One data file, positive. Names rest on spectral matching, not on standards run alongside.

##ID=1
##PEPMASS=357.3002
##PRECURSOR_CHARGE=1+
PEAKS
• Masse 105.0337, Int. 15 = C7H5O+
• Masse 115.0389, Int. 100 = C5H7O3+
• Masse 133.0492, Int. 7 = C5H9O4+
• Masse 198.2317, Int. 5
• Masse 249.0637, Int. 5
• Masse 283.2098, Int. 6
• Masse 287.0069, Int. 16
• Masse 296.2944, Int. 12
• Masse 327.8882, Int. 5
• Masse 339.2349, Int. 7
Annotation: Ion C21H41O4+, likely [M+H]+ of C21H40O4; structure open. Likely class: Fatty Acyls. (p = 0.94). tR 7.2 min.

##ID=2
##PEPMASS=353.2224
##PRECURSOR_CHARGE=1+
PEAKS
• Masse 162.1276, Int. 100 = C11H16N+ (C11H13NO2 lost)
• Masse 190.0859, Int. 8 = C11H12NO2+ (C11H17N lost)
• Masse 190.1231, Int. 1
• Masse 244.1567, Int. 54 = C15H20N2O+•
• Masse 262.1676, Int. 2
• Masse 294.1850, Int. 6 = C20H24NO+ (C2H5NO lost)
• Masse 322.1799, Int. 4
• Masse 330.9200, Int. 1
• Masse 335.2116, Int. 7 = C22H27N2O+ (H2O lost)
• Masse 353.2185, Int. 6 = C22H29N2O2+ (precursor)
Annotation: The ion is C22H29N2O2+. (p = 1.00). tR 7.2 min.

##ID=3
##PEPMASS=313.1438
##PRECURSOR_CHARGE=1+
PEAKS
• Masse 91.0543, Int. 100 = C7H7+
• Masse 95.0856, Int. 35 = C7H11+
• Masse 105.0335, Int. 44 = C7H5O+
• Masse 111.0441, Int. 78 = C6H7O2+
• Masse 123.1171, Int. 31 = C9H15+ (C10H6O4 lost)
• Masse 129.0546, Int. 66 = C6H9O3+ (C13H12O lost)
• Masse 149.0231, Int. 49 = C8H5O3+ (C11H16O lost)
• Masse 183.1017, Int. 46 = C10H15O3+ (C9H6O lost)
• Masse 193.1010, Int. 33 = C15H13+ (C4H8O4 lost)
• Masse 271.1670, Int. 61
Annotation: Ion C19H21O4+, likely [M+H]+ of C19H20O4; structure open. (p = 0.83). tR 7.4 min.

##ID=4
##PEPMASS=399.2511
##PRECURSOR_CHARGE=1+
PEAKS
• Masse 98.9841, Int. 10 = H4O4P+
• Masse 101.0599, Int. 3
• Masse 101.0961, Int. 12 = C6H13O+
• Masse 111.0440, Int. 8
• Masse 124.9997, Int. 5 = C2H6O4P+
• Masse 129.0546, Int. 5
• Masse 143.0102, Int. 21 = C2H8O5P+
• Masse 199.0725, Int. 100 = C6H16O5P+
• Masse 243.0988, Int. 5 = C8H20O6P+ (C10H20O lost)
• Masse 299.1613, Int. 23 = C12H28O6P+ (C6H12O lost)
Annotation: [M+H]+ of C18H39O7P. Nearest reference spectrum Tri(butoxyethyl)phosphate, CCCCOCCOP(=O)(OCCOCCCC)OCCOCCCC; the fit is partial, so an isomer is as likely. tR 8.1 min.

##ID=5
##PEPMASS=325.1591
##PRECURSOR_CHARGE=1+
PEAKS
• Masse 91.0544, Int. 3
• Masse 95.0491, Int. 1
• Masse 105.0336, Int. 100 = C7H5O+
• Masse 105.0698, Int. 5 = C8H9+
• Masse 107.0491, Int. 1
• Masse 193.1011, Int. 2
• Masse 205.1009, Int. 31 = C16H13+ (C8H8O lost)
• Masse 219.1167, Int. 3
• Masse 221.0958, Int. 5 = C16H13O+ (C8H8 lost)
• Masse 325.1589, Int. 3 = C24H21O+ (precursor)
Annotation: The ion is C24H21O+. (p = 0.95). tR 8.5 min.

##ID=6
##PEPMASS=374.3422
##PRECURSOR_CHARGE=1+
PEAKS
• Masse 91.0538, Int. 1
• Masse 119.0855, Int. 32 = C9H11+
• Masse 136.1117, Int. 2 = C9H14N+
• Masse 187.0968, Int. 1
• Masse 254.2474, Int. 16 = C16H32NO+ (C9H12 lost)
• Masse 255.2315, Int. 4
• Masse 256.2629, Int. 1
• Masse 374.3419, Int. 100 = C25H44NO+ (precursor)
Annotation: Ion C25H44NO+, likely [M+H]+ of C25H43NO; structure open. (p = 0.72). tR 9.2 min.
Structure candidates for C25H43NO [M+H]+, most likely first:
- CCCCCCCCCCCCCCCC(=O)NC(C)Cc1ccccc1 (in silico) 0.18
- CCCCCCCCCCCCCCCC(=O)NCC(C)c1ccccc1 (in silico) 0.03
- other 0.79

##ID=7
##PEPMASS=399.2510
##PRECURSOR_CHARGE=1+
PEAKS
• Masse 98.9841, Int. 11 = H4O4P+
• Masse 101.0598, Int. 3
• Masse 101.0961, Int. 15 = C6H13O+
• Masse 111.0441, Int. 5
• Masse 124.9997, Int. 6 = C2H6O4P+
• Masse 129.0545, Int. 3
• Masse 143.0103, Int. 21 = C2H8O5P+
• Masse 199.0726, Int. 100 = C6H16O5P+
• Masse 243.0992, Int. 4 = C8H20O6P+ (C10H20O lost)
• Masse 299.1617, Int. 24 = C12H28O6P+ (C6H12O lost)
Annotation: Level 3: C18H39O7P | [M+H]+ | Tri(butoxyethyl)phosphate or isomer | CCCCOCCOP(=O)(OCCOCCCC)OCCOCCCC. tR 9.2 min.

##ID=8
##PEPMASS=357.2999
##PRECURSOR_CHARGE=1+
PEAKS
• Masse 91.0542, Int. 28 = C7H7+
• Masse 105.0335, Int. 68 = C7H5O+
• Masse 115.0389, Int. 100 = C5H7O3+
• Masse 119.0852, Int. 21 = C9H11+
• Masse 135.1166, Int. 20 = C10H15+
• Masse 221.1537, Int. 17
• Masse 247.1689, Int. 22
• Masse 261.1843, Int. 17
• Masse 287.0085, Int. 15
• Masse 296.2944, Int. 14
Annotation: The ion is C21H41O4+. (p = 0.95). tR 9.4 min.

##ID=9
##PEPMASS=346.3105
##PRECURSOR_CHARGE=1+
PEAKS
• Masse 91.0543, Int. 2 = C7H7+
• Masse 95.0855, Int. 1
• Masse 119.0855, Int. 39 = C9H11+
• Masse 155.1428, Int. 2 = C10H19O+ (C13H21N lost)
• Masse 164.1431, Int. 2 = C11H18N+ (C12H22O lost)
• Masse 183.1741, Int. 29 = C12H23O+ (C11H17N lost)
• Masse 211.2052, Int. 14 = C14H27O+ (C9H13N lost)
• Masse 226.2161, Int. 9 = C14H28NO+ (C9H12 lost)
• Masse 254.2475, Int. 5 = C16H32NO+ (C7H8 lost)
• Masse 346.3101, Int. 100 = C23H40NO+ (precursor)
Annotation: Ion C23H40NO+, likely [M+H]+ of C23H39NO; structure open. (p = 0.82). tR 9.9 min.

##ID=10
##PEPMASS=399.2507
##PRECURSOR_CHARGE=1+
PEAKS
• Masse 98.9842, Int. 10 = H4O4P+
• Masse 101.0962, Int. 13 = C6H13O+
• Masse 111.0440, Int. 6
• Masse 124.9997, Int. 5 = C2H6O4P+
• Masse 129.0546, Int. 5
• Masse 143.0103, Int. 20 = C2H8O5P+
• Masse 199.0726, Int. 100 = C6H16O5P+
• Masse 243.0991, Int. 4 = C8H20O6P+ (C10H20O lost)
• Masse 299.1616, Int. 23 = C12H28O6P+ (C6H12O lost)
• Masse 343.1295, Int. 5
Annotation: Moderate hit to Tri(butoxyethyl)phosphate, CCCCOCCOP(=O)(OCCOCCCC)OCCOCCCC; C18H39O7P as [M+H]+. The formula is firmer than the structure. tR 10.3 min.

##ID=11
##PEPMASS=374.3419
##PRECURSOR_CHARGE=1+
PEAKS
• Masse 91.0543, Int. 3 = C7H7+
• Masse 119.0855, Int. 28 = C9H11+
• Masse 211.2058, Int. 1
• Masse 254.2474, Int. 12 = C16H32NO+ (C9H12 lost)
• Masse 255.2316, Int. 2
• Masse 256.2637, Int. 1
• Masse 282.2787, Int. 5 = C18H36NO+ (C7H8 lost)
• Masse 374.3416, Int. 100 = C25H44NO+ (precursor)
Annotation: Ion C25H44NO+, likely [M+H]+ of C25H43NO; structure open. (p = 0.78). tR 10.3 min.
Structure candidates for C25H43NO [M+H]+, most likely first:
- CCCCCCCCCCCCCCCC(=O)NC(C)Cc1ccccc1 (in silico) 0.18
- CCCCCCCCCCCCCCCC(=O)NCC(C)c1ccccc1 (in silico) 0.03
- other 0.79

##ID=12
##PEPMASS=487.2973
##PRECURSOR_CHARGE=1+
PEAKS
• Masse 263.0463, Int. 1
• Masse 319.1093, Int. 18 = C17H20O4P+ (C12H24 lost)
• Masse 375.1719, Int. 100 = C21H28O4P+ (C8H16 lost)
• Masse 431.2343, Int. 14 = C25H36O4P+ (C4H8 lost)
Annotation: Ion C29H44O4P+, likely [M+H]+ of C29H43O4P; structure open. (p = 0.94). tR 11.2 min.
Structure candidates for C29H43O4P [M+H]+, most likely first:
- CC(C)(C)c1cc2c(c(C(C)(C)C)c1)OP(=O)(O)Oc1c(cc(C(C)(C)C)cc1C(C)(C)C)C2 0.48
- CC(C)(C)c1ccc2c(C(C)(C)C)c1Cc1c(C(C)(C)C)ccc(c1C(C)(C)C)OP(=O)(O)O2 0.04
- COP1(=O)Oc2c(cc(C(C)(C)C)cc2C(C)(C)C)-c2cc(C(C)(C)C)cc(C(C)(C)C)c2O1 0.04
- CC(C)(C)c1cc2c(c(C(C)(C)C)c1)Cc1c(cc(C(C)(C)C)cc1C(C)(C)C)OP(=O)(O)O2 0.04
- other 0.40

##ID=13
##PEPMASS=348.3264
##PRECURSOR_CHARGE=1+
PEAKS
• Masse 91.0543, Int. 2
• Masse 115.0543, Int. 3
• Masse 117.0699, Int. 100 = C9H9+
• Masse 119.0855, Int. 49 = C9H11+
• Masse 135.0805, Int. 3
• Masse 212.2371, Int. 35 = C14H30N+ (C9H12O lost)
• Masse 214.2526, Int. 14 = C14H32N+ (C9H10O lost)
• Masse 228.2319, Int. 2
• Masse 230.2477, Int. 1
• Masse 348.3257, Int. 89 = C23H42NO+ (precursor)
Annotation: The ion is C23H42NO+. (p = 1.00). tR 11.2 min.

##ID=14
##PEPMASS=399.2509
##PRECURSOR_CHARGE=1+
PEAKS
• Masse 98.9842, Int. 10 = H4O4P+
• Masse 101.0961, Int. 15 = C6H13O+
• Masse 111.0441, Int. 5
• Masse 124.9999, Int. 6 = C2H6O4P+
• Masse 129.0540, Int. 4
• Masse 143.0103, Int. 19 = C2H8O5P+
• Masse 199.0726, Int. 100 = C6H16O5P+
• Masse 243.0992, Int. 3 = C8H20O6P+ (C10H20O lost)
• Masse 299.1613, Int. 23 = C12H28O6P+ (C6H12O lost)
• Masse 343.1295, Int. 8
Annotation: Level 3: C18H39O7P | [M+H]+ | Tri(butoxyethyl)phosphate or isomer | CCCCOCCOP(=O)(OCCOCCCC)OCCOCCCC. tR 11.4 min.

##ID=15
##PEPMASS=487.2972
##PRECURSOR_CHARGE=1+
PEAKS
• Masse 263.0486, Int. 1
• Masse 319.1088, Int. 19 = C17H20O4P+ (C12H24 lost)
• Masse 375.1716, Int. 100 = C21H28O4P+ (C8H16 lost)
• Masse 431.2341, Int. 14 = C25H36O4P+ (C4H8 lost)
Annotation: Ion C29H44O4P+, likely [M+H]+ of C29H43O4P; structure open. (p = 0.94). tR 12.2 min.
Structure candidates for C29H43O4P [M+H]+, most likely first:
- CC(C)(C)c1cc2c(c(C(C)(C)C)c1)OP(=O)(O)Oc1c(cc(C(C)(C)C)cc1C(C)(C)C)C2 0.48
- CC(C)(C)c1ccc2c(C(C)(C)C)c1Cc1c(C(C)(C)C)ccc(c1C(C)(C)C)OP(=O)(O)O2 0.04
- COP1(=O)Oc2c(cc(C(C)(C)C)cc2C(C)(C)C)-c2cc(C(C)(C)C)cc(C(C)(C)C)c2O1 0.04
- CC(C)(C)c1cc2c(c(C(C)(C)C)c1)Cc1c(cc(C(C)(C)C)cc1C(C)(C)C)OP(=O)(O)O2 0.04
- other 0.40

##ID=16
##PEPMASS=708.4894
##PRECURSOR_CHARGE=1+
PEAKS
• Masse 121.0648, Int. 16 = C8H9O+
• Masse 131.0704, Int. 10 = C6H11O3+
• Masse 133.0860, Int. 100 = C6H13O3+
• Masse 147.0804, Int. 12 = C10H11O+
• Masse 165.0909, Int. 16 = C10H13O2+
• Masse 177.1121, Int. 21 = C8H17O4+
• Masse 209.1167, Int. 6 = C12H17O3+
• Masse 233.1898, Int. 49 = C16H25O+
• Masse 259.2055, Int. 8 = C18H27O+
• Masse 277.2160, Int. 73 = C18H29O2+
Annotation: Ion C36H70NO12+, likely [M+NH4]+ of C36H66O12; structure open. (p = 0.90). tR 12.2 min.
Structure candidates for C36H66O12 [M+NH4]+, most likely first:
- Octoxynol-11, CC(C)(C)CC(C)(C)c1ccc(OCCOCCOCCOCCOCCOCCOCCOCCOCCOCCOCCO)cc1 0.27
- CCCCCCCCc1ccc(OCCOCCOCCOCCOCCOCCOCCOCCOCCOCCOCCO)cc1 0.20
- other 0.53

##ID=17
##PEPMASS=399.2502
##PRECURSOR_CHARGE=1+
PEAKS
• Masse 98.9842, Int. 9 = H4O4P+
• Masse 101.0600, Int. 2
• Masse 101.0961, Int. 14 = C6H13O+
• Masse 111.0441, Int. 4
• Masse 124.9997, Int. 6 = C2H6O4P+
• Masse 129.0546, Int. 3
• Masse 143.0104, Int. 19 = C2H8O5P+
• Masse 199.0726, Int. 100 = C6H16O5P+
• Masse 243.0991, Int. 4 = C8H20O6P+ (C10H20O lost)
• Masse 299.1615, Int. 21 = C12H28O6P+ (C6H12O lost)
Annotation: Level 3: C18H39O7P | [M+H]+ | Tri(butoxyethyl)phosphate or isomer | CCCCOCCOP(=O)(OCCOCCCC)OCCOCCCC. tR 12.4 min.

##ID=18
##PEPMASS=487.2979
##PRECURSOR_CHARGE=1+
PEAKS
• Masse 263.0463, Int. 1
• Masse 319.1090, Int. 20 = C17H20O4P+ (C12H24 lost)
• Masse 375.1716, Int. 100 = C21H28O4P+ (C8H16 lost)
• Masse 431.2339, Int. 14 = C25H36O4P+ (C4H8 lost)
Annotation: Ion C29H44O4P+, likely [M+H]+ of C29H43O4P; structure open. (p = 0.94). tR 13.2 min.
Structure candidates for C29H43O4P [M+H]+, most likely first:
- CC(C)(C)c1cc2c(c(C(C)(C)C)c1)OP(=O)(O)Oc1c(cc(C(C)(C)C)cc1C(C)(C)C)C2 0.48
- CC(C)(C)c1ccc2c(C(C)(C)C)c1Cc1c(C(C)(C)C)ccc(c1C(C)(C)C)OP(=O)(O)O2 0.04
- COP1(=O)Oc2c(cc(C(C)(C)C)cc2C(C)(C)C)-c2cc(C(C)(C)C)cc(C(C)(C)C)c2O1 0.04
- CC(C)(C)c1cc2c(c(C(C)(C)C)c1)Cc1c(cc(C(C)(C)C)cc1C(C)(C)C)OP(=O)(O)O2 0.04
- other 0.40

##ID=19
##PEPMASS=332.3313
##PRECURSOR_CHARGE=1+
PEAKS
• Masse 91.0543, Int. 2
• Masse 119.0855, Int. 98 = C9H11+
• Masse 136.1119, Int. 3
• Masse 164.1432, Int. 7 = C11H18N+ (C12H24 lost)
• Masse 212.2370, Int. 30 = C14H30N+ (C9H12 lost)
• Masse 214.2527, Int. 3
• Masse 332.3310, Int. 100 = C23H42N+ (precursor)
Annotation: The ion is C23H42N+. Likely class: Benzene and substituted derivatives. (p = 1.00). tR 14.1 min.

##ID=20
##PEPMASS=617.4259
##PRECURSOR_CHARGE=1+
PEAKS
• Masse 121.0647, Int. 71 = C8H9O+
• Masse 133.0858, Int. 85 = C6H13O3+
• Masse 135.0802, Int. 14
• Masse 147.0803, Int. 29 = C10H11O+
• Masse 149.0963, Int. 10 = C10H13O+
• Masse 163.1116, Int. 18
• Masse 165.0908, Int. 28 = C10H13O2+
• Masse 177.1120, Int. 12 = C8H17O4+
• Masse 247.2053, Int. 100 = C17H27O+
• Masse 291.2314, Int. 44 = C19H31O2+
Annotation: Level 3: C33H60O10 | [M+H]+ | Nonoxynol-9 or isomer | CCCCCCCCCc1ccc(OCCOCCOCCOCCOCCOCCOCCOCCOCCO)cc1. tR 14.2 min.

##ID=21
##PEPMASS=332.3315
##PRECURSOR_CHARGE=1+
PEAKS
• Masse 91.0544, Int. 1
• Masse 117.0699, Int. 1
• Masse 119.0857, Int. 76 = C9H11+
• Masse 136.1122, Int. 1
• Masse 212.2373, Int. 27 = C14H30N+ (C9H12 lost)
• Masse 214.2527, Int. 1
• Masse 240.2684, Int. 1
• Masse 332.3313, Int. 100 = C23H42N+ (precursor)
Annotation: The ion is C23H42N+. (p = 1.00). tR 15.2 min.

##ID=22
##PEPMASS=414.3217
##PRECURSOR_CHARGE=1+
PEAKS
• Masse 121.0649, Int. 67 = C8H9O+
• Masse 133.0859, Int. 43
• Masse 165.0910, Int. 74 = C10H13O2+
• Masse 183.1012, Int. 11 = C10H15O3+
• Masse 209.1170, Int. 22 = C12H17O3+
• Masse 247.2033, Int. 8
• Masse 271.1540, Int. 100 = C14H23O5+ (C9H21N lost)
• Masse 291.2324, Int. 11
• Masse 326.9651, Int. 8
• Masse 344.9768, Int. 22
Annotation: Ion C23H44NO5+, likely [M+NH4]+ of C23H40O5; structure open. (p = 0.94). tR 15.4 min.
Structure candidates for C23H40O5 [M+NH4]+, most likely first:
- CCCCCCC(C)(C)c1ccc(OCCOCCOCCOCCO)cc1 0.30
- other 0.70

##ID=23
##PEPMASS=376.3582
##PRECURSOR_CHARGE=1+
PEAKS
• Masse 91.0544, Int. 1
• Masse 117.0701, Int. 19 = C9H9+
• Masse 119.0857, Int. 37 = C9H11+
• Masse 135.0809, Int. 1
• Masse 240.2686, Int. 11 = C16H34N+ (C9H12O lost)
• Masse 242.2842, Int. 4 = C16H36N+ (C9H10O lost)
• Masse 256.2637, Int. 3 = C16H34NO+ (C9H12 lost)
• Masse 258.2793, Int. 2 = C16H36NO+ (C9H10 lost)
• Masse 320.1126, Int. 2
• Masse 376.3576, Int. 100 = C25H46NO+ (precursor)
Annotation: Ion C25H46NO+, likely [M]+ of C25H46NO; structure open. (p = 0.72). tR 15.6 min.
Structure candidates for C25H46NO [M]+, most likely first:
- CCc1ccc(C[N+](C)(C)CCCCCCCCCCCCCCO)cc1 (in silico) 0.15
- other 0.85

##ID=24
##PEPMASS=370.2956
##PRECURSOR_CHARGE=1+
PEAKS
• Masse 106.0863, Int. 37
• Masse 121.0648, Int. 66 = C8H9O+
• Masse 133.0859, Int. 25
• Masse 139.0752, Int. 7 = C8H11O2+
• Masse 147.0803, Int. 4
• Masse 165.0908, Int. 75 = C10H13O2+
• Masse 209.1171, Int. 7
• Masse 227.1274, Int. 100 = C12H19O4+ (C9H21N lost)
• Masse 309.2773, Int. 8
• Masse 328.0804, Int. 5
Annotation: The ion is C21H40NO4+. (p = 1.00). tR 16.0 min.

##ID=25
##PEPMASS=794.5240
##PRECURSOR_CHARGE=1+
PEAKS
• Masse 117.0547, Int. 100 = C5H9O3+
• Masse 121.0650, Int. 23 = C8H9O+
• Masse 133.0860, Int. 13 = C6H13O3+
• Masse 147.0807, Int. 16 = C10H11O+
• Masse 149.0965, Int. 7 = C10H13O+
• Masse 161.0811, Int. 9 = C7H13O4+
• Masse 165.0908, Int. 9 = C10H13O2+
• Masse 184.0728, Int. 15 = C9H12O4+•
• Masse 247.2057, Int. 55 = C17H27O+
• Masse 291.2318, Int. 25 = C19H31O2+
Annotation: Ion C40H76NO14+, likely [M+NH4]+ of C40H72O14; structure open. Likely class: Phenol ethers. (p = 0.94). tR 16.6 min.
Structure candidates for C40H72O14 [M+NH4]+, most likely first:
- CCCCCCCCCc1ccc(OCCOCCOCCOCCOCCOCCOCCOCCOCCOCCOCCOCC(=O)OC)cc1 0.48
- CCCCCCCCCc1ccc(OCCOCCOCCOCCOCCOCCOCCOCCOCCOCCOCCOCCC(=O)O)cc1 0.14
- other 0.38

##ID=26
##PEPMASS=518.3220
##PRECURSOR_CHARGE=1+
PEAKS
• Masse 103.0395, Int. 2
• Masse 104.1071, Int. 67 = C5H14NO+
• Masse 121.0650, Int. 3
• Masse 133.0863, Int. 3
• Masse 134.0890, Int. 1
• Masse 146.9818, Int. 27 = C2H5NaO4P+
• Masse 165.0913, Int. 2
• Masse 313.2735, Int. 21 = C19H37O3+
• Masse 415.2219, Int. 2 = C19H37NaO6P+ (C5H13NO lost)
• Masse 459.2483, Int. 100 = C21H41NaO7P+ (C3H9N lost)
Annotation: Lipid LPC 16:0 (C24H50NO7P, [M+Na]+), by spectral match. tR 17.6 min.

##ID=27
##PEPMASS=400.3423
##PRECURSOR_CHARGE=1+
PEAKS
• Masse 95.0856, Int. 4 = C7H11+
• Masse 109.1012, Int. 3 = C8H13+
• Masse 123.1166, Int. 2 = C9H15+
• Masse 144.1019, Int. 12 = C7H14NO2+
• Masse 239.2364, Int. 7 = C16H31O+ (C7H15NO3 lost)
• Masse 257.2470, Int. 2 = C16H33O2+ (C7H13NO2 lost)
• Masse 283.2628, Int. 36 = C18H35O2+ (C5H11NO2 lost)
• Masse 311.2941, Int. 12 = C20H39O2+ (C3H7NO2 lost)
• Masse 341.2685, Int. 26 = C20H37O4+ (C3H9N lost)
• Masse 400.3419, Int. 100 = C23H46NO4+ (precursor)
Annotation: The ion is C23H46NO4+. (p = 1.00). tR 17.8 min.

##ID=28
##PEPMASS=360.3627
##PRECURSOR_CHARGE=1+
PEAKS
• Masse 91.0544, Int. 1
• Masse 119.0857, Int. 100 = C9H11+
• Masse 136.1121, Int. 2
• Masse 164.1433, Int. 7 = C11H18N+ (C14H28 lost)
• Masse 240.2685, Int. 30 = C16H34N+ (C9H12 lost)
• Masse 242.2841, Int. 4
• Masse 360.3626, Int. 99 = C25H46N+ (precursor)
Annotation: The ion is C25H46N+. (p = 1.00). tR 18.7 min.

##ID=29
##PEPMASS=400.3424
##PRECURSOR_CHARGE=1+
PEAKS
• Masse 95.0854, Int. 1
• Masse 123.1171, Int. 1
• Masse 144.1021, Int. 3 = C7H14NO2+
• Masse 199.0723, Int. 1
• Masse 239.2367, Int. 4 = C16H31O+ (C7H15NO3 lost)
• Masse 257.2471, Int. 1 = C16H33O2+ (C7H13NO2 lost)
• Masse 283.2630, Int. 13 = C18H35O2+ (C5H11NO2 lost)
• Masse 311.2944, Int. 4 = C20H39O2+ (C3H7NO2 lost)
• Masse 341.2688, Int. 19 = C20H37O4+ (C3H9N lost)
• Masse 400.3423, Int. 100 = C23H46NO4+ (precursor)
Annotation: The ion is C23H46NO4+. (p = 1.00). tR 18.7 min.

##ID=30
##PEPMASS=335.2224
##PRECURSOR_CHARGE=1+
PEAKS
• Masse 91.0541, Int. 13 = C7H7+
• Masse 95.0854, Int. 13 = C7H11+
• Masse 149.0232, Int. 75 = C8H5O3+ (C12H26O lost)
• Masse 215.1430, Int. 30 = C15H19O+ (C5H12O3 lost)
• Masse 223.0515, Int. 28
• Masse 242.2741, Int. 15
• Masse 243.1743, Int. 100 = C17H23O+ (C3H8O3 lost)
• Masse 271.2051, Int. 44 = C19H27O+ (CH2O2 + H2O lost)
• Masse 279.1144, Int. 72
• Masse 295.1449, Int. 38
Annotation: The ion is C20H31O4+. (p = 0.91). tR 19.2 min.

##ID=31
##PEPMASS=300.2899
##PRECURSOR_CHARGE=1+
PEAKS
• Masse 95.0854, Int. 8 = C7H11+
• Masse 109.1010, Int. 9 = C8H13+ (C10H25NO2 lost)
• Masse 240.9391, Int. 7
• Masse 252.2679, Int. 25 = C17H34N+ (CH4O2 lost)
• Masse 254.1979, Int. 8
• Masse 258.2792, Int. 6 = C16H36NO+ (C2H2O lost)
• Masse 264.2681, Int. 20 = C18H34N+ (2 H2O lost)
• Masse 272.2941, Int. 9 = C17H38NO+ (CO lost)
• Masse 282.2787, Int. 100 = C18H36NO+ (H2O lost)
• Masse 283.2622, Int. 6 = C18H35O2+ (NH3 lost)
Annotation: Ion C18H38NO2+, likely [M+H]+ of C18H37NO2; structure open. (p = 0.95). tR 19.5 min.

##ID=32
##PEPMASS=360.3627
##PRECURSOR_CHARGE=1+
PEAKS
• Masse 91.0542, Int. 1
• Masse 117.0700, Int. 1
• Masse 119.0855, Int. 65 = C9H11+
• Masse 136.1120, Int. 1
• Masse 240.2683, Int. 25 = C16H34N+ (C9H12 lost)
• Masse 242.2837, Int. 1
• Masse 268.2996, Int. 2
• Masse 360.3622, Int. 100 = C25H46N+ (precursor)
Annotation: The ion is C25H46N+. Likely class: Benzene and substituted derivatives. (p = 1.00). tR 19.8 min.

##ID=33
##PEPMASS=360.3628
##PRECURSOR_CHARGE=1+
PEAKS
• Masse 91.0543, Int. 1
• Masse 119.0856, Int. 78 = C9H11+
• Masse 136.1122, Int. 1
• Masse 240.2684, Int. 21 = C16H34N+ (C9H12 lost)
• Masse 242.2840, Int. 3 = C16H36N+ (C9H10 lost)
• Masse 360.3623, Int. 100 = C25H46N+ (precursor)
Annotation: The ion is C25H46N+. (p = 1.00). tR 20.9 min.

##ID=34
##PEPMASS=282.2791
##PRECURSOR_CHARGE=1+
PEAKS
• Masse 95.0856, Int. 12 = C7H11+ (C11H25NO lost)
• Masse 97.1013, Int. 16 = C7H13+ (C11H23NO lost)
• Masse 111.1168, Int. 12 = C8H15+ (C10H21NO lost)
• Masse 114.0914, Int. 15 = C6H12NO+ (C12H24 lost)
• Masse 128.1070, Int. 11 = C7H14NO+ (C11H22 lost)
• Masse 135.1168, Int. 15 = C10H15+ (C8H21NO lost)
• Masse 149.1323, Int. 11 = C11H17+ (C7H19NO lost)
• Masse 247.2418, Int. 37 = C18H31+ (H2O + NH3 lost)
• Masse 265.2521, Int. 26 = C18H33O+ (NH3 lost)
• Masse 282.2788, Int. 100 = C18H36NO+ (precursor)
Annotation: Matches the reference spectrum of FA 18:1 amide: C18H35NO, ion [M+H]+. tR 21.6 min.

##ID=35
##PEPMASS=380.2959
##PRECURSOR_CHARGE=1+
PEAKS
• Masse 212.1068, Int. 2 = C14H14NO+ (C12H24 lost)
• Masse 268.1694, Int. 16 = C18H22NO+ (C8H16 lost)
• Masse 324.2322, Int. 11 = C22H30NO+ (C4H8 lost)
• Masse 380.2946, Int. 100 = C26H38NO+ (precursor)
Annotation: Ion C26H38NO+, likely [M+H]+ of C26H37NO; structure open. (p = 0.92). tR 23.2 min.
Structure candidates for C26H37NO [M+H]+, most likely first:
- 2-phenyl-N-(2,4,6-tritert-butylphenyl)acetamide, CC(C)(C)c1cc(C(C)(C)C)c(NC(=O)Cc2ccccc2)c(C(C)(C)C)c1 0.22
- Cc1ccc(C(=O)Nc2c(C(C)(C)C)cc(C(C)(C)C)cc2C(C)(C)C)cc1 (in silico) 0.04
- other 0.74

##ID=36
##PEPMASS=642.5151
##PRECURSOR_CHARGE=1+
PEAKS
• Masse 97.1010, Int. 7 = C7H13+
• Masse 117.0910, Int. 14 = C6H13O2+
• Masse 133.0858, Int. 100 = C6H13O3+
• Masse 156.1018, Int. 7 = C8H14NO2+
• Masse 177.1119, Int. 18 = C8H17O4+
• Masse 191.1435, Int. 7 = C13H19O+
• Masse 255.2338, Int. 5
• Masse 420.9240, Int. 5
• Masse 425.9751, Int. 5
• Masse 543.9121, Int. 5
Annotation: Ion C33H72NO10+, likely [M+NH4]+ of C33H68O10; structure open. (p = 0.93). tR 23.3 min.
Structure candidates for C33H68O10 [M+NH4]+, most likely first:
- CCCCCCCCCCCCCCCOCCOCCOCCOCCOCCOCCOCCOCCOCCO 0.30
- CCCCCCCCC(C)CCCCCOCCOCCOCCOCCOCCOCCOCCOCCOCCO (in silico) 0.03
- other 0.67

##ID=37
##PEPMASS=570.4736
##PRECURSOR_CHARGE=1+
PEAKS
• Masse 133.0860, Int. 3
• Masse 185.1169, Int. 2
• Masse 215.1274, Int. 89 = C11H19O4+
• Masse 228.9012, Int. 5
• Masse 311.2942, Int. 100 = C20H39O2+
• Masse 514.1064, Int. 2
• Masse 570.4716, Int. 51 = C33H64NO6+ (precursor)
Annotation: Level 4: C33H64NO6+. tR 24.0 min.

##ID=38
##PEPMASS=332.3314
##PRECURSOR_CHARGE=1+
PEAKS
• Masse 91.0543, Int. 6 = C7H7+
• Masse 119.0855, Int. 33 = C9H11+
• Masse 136.1118, Int. 1
• Masse 212.2370, Int. 8 = C14H30N+ (C9H12 lost)
• Masse 214.2526, Int. 1
• Masse 240.2682, Int. 11 = C16H34N+ (C7H8 lost)
• Masse 248.2006, Int. 1
• Masse 290.2475, Int. 3
• Masse 332.3309, Int. 100 = C23H42N+ (precursor)
Annotation: The ion is C23H42N+. Likely class: Benzene and substituted derivatives. (p = 1.00). tR 24.2 min.

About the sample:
Source: Homo sapiens
Mass spectrometer: LTQ Orbitrap Velos
Run details: material: cultured lung cells, lipid extract; treatment: pandemic H1N1 influenza virus (Cal04); time: 0 h; method: lipidomics LC-MS/MS, positive mode, C18 column, LTQ Orbitrap Velos; strain: Calu-3; extract: MPLEx chloroform/methanol, organic phase (lipids)
Study: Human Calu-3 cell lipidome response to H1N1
